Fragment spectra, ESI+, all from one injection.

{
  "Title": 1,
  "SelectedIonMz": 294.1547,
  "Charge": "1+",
  "peakList": [[84.0456,332],[86.0897,847],[87.0326,541],[88.0377,1686],[93.0676,358],[98.0958,594,"C6H12N+"],[105.0351,384],[112.0347,367],[115.0514,384],[132.1030,1484,"C6H14NO2+"],[155.8935,358],[158.1144,384],[166.1236,349],[179.0060,428],[197.0159,480],[202.9711,358],[210.1105,891],[212.1214,358],[215.0306,419],[220.0830,507,"C8H14NO6+"],[230.1390,4036,"C11H20NO4+"],[233.0695,341],[248.1495,734,"C11H22NO5+"],[258.1364,3730],[259.1232,480],[276.1437,10000,"C12H22NO6+"],[277.1469,524],[285.0563,376]]
}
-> Ion C12H24NO7+, likely [M+H]+ of C12H23NO7; structure open. Elutes at 34 s.
Candidates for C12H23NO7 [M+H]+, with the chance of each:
CC(C)CC(NCC(=O)C(O)C(O)C(O)CO)C(=O)O (0.07)
CC(C)CC(NC(C=O)C(O)C(O)C(O)CO)C(=O)O (0.04)
not listed (0.89)

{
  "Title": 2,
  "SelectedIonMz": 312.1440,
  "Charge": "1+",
  "peakList": [[80.0496,545,"C5H6N+"],[84.0836,724],[85.0305,479],[91.0531,1034],[103.0529,1476],[105.0335,2058,"C7H5O+"],[120.0819,2322],[121.0860,517],[125.0964,498,"C8H13O+"],[129.0724,677],[130.0678,1062],[131.0499,517,"C9H7O+"],[132.0812,1268,"C9H10N+"],[134.0928,545],[144.0800,498,"C10H10N+"],[149.0589,10000,"C9H9O2+"],[162.0842,489],[166.0862,724,"C9H12NO2+"],[178.0770,1015,"C14H10+•"],[183.0964,526],[247.1420,498],[248.1306,3704],[249.1323,1260],[266.1444,592],[276.1220,3252,"C15H18NO4+"],[277.1279,930],[294.1333,9307,"C15H20NO5+"],[295.1370,1776]]
}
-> Ion C15H22NO6+, likely [M+H]+ of C15H21NO6; structure open. Elutes at 156 s.

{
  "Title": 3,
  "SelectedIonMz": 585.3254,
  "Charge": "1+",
  "peakList": [[86.0962,526,"C5H12N+"],[115.0892,378],[116.0700,463,"C5H10NO2+"],[126.0538,1138,"C4H6N4O+•"],[143.1189,1006,"C7H15N2O+"],[144.1172,337],[153.1002,280],[155.0805,286],[171.1127,783,"C8H15N2O2+"],[186.0760,355],[195.1129,435,"C10H15N2O2+"],[199.1047,726,"C4H15N4O5+"],[204.1126,412,"C11H14N3O+"],[217.1194,4980],[218.1243,395],[227.1029,275],[244.1304,1310],[272.1575,778,"C7H22N5O6+"],[314.1712,10000,"C14H24N3O5+"],[315.1724,1481],[325.1813,400,"C10H25N6O6+"],[415.2247,1257,"C23H31N2O5+"],[416.2234,314],[425.1496,280],[549.2904,303],[567.3192,337],[583.2792,286],[585.3247,1344,"C26H45N6O9+ precursor"]]
}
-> Ion C26H45N6O9+, likely [M+H]+ of C26H44N6O9; structure open. Likely class: Polypeptides. Elutes at 159 s.
Candidates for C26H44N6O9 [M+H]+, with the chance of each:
CC(N)C(=O)NC(C(=O)NC(C(=O)N1CCCC1C(=O)N1CCCC1C(=O)NC(C(=O)O)C(C)O)C(C)O)C(C)C (in silico) (0.15)
not listed (0.85)

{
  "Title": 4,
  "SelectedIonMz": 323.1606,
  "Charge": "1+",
  "peakList": [[110.0351,302],[115.0547,504,"C9H7+"],[116.0727,254],[117.0686,616],[127.0549,349],[129.0743,254],[143.0714,655],[144.0804,10000,"C10H10N+"],[145.0811,690],[156.0758,315],[159.1082,276],[174.0782,440],[180.0849,297],[185.1048,853],[186.0948,358],[213.1235,625,"C10H17N2O3+"],[218.0722,375],[258.1137,323],[265.1465,246],[276.1230,845,"C15H18NO4+"],[278.0995,276],[287.1373,289],[288.1252,664],[305.1497,3599,"C16H21N2O4+"],[306.1519,422],[307.0751,284],[321.1779,302],[323.1595,2319,"C16H23N2O5+ precursor"]]
}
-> Ion C16H23N2O5+, likely [M+H]+ of C16H22N2O5; structure open. Elutes at 160 s.
Candidates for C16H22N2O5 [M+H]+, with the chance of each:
OCC1OC(O)C(NCCc2c[nH]c3ccccc23)C(O)C1O (in silico) (0.12)
NCCc1cn(C2OC(CO)C(O)C(O)C2O)c2ccccc12 (0.06)
OCC1OC(NCCc2c[nH]c3ccccc23)C(O)C(O)C1O (in silico) (0.04)
not listed (0.78)

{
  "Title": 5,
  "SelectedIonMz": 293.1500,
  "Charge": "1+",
  "peakList": [[84.0478,269],[86.0972,337],[97.0280,416,"C5H5O2+"],[115.0807,253],[117.0695,670,"C9H9+"],[119.0490,333],[120.0693,253],[120.0839,458],[123.0437,333],[136.0748,1351,"C8H10NO+"],[139.0395,310],[143.0738,673],[144.0801,10000,"C10H10N+"],[145.0837,957],[147.0437,367],[150.0758,462,"C5H12NO4+"],[156.0805,900,"C11H10N+"],[162.0744,341],[166.0866,726,"C9H12NO2+"],[185.1061,1748,"C12H13N2+"],[188.0681,276],[193.1396,439],[204.1083,329],[246.1124,779,"C14H16NO3+"],[258.1097,738],[275.1372,1918],[276.1417,734],[293.1479,1624,"C15H21N2O4+ precursor"]]
}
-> Ion C15H21N2O4+, likely [M+H]+ of C15H20N2O4; structure open. Elutes at 160 s.

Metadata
Species: Homo sapiens
MS platform: maXis
This injection: clinical group: born by C-section; extract: 90% EtOH; treatment: antibiotic use within <1 month; material: stool
Data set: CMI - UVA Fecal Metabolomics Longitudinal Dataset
Tags: CMI, GNPS, Fecal, Metabolomics
Accession: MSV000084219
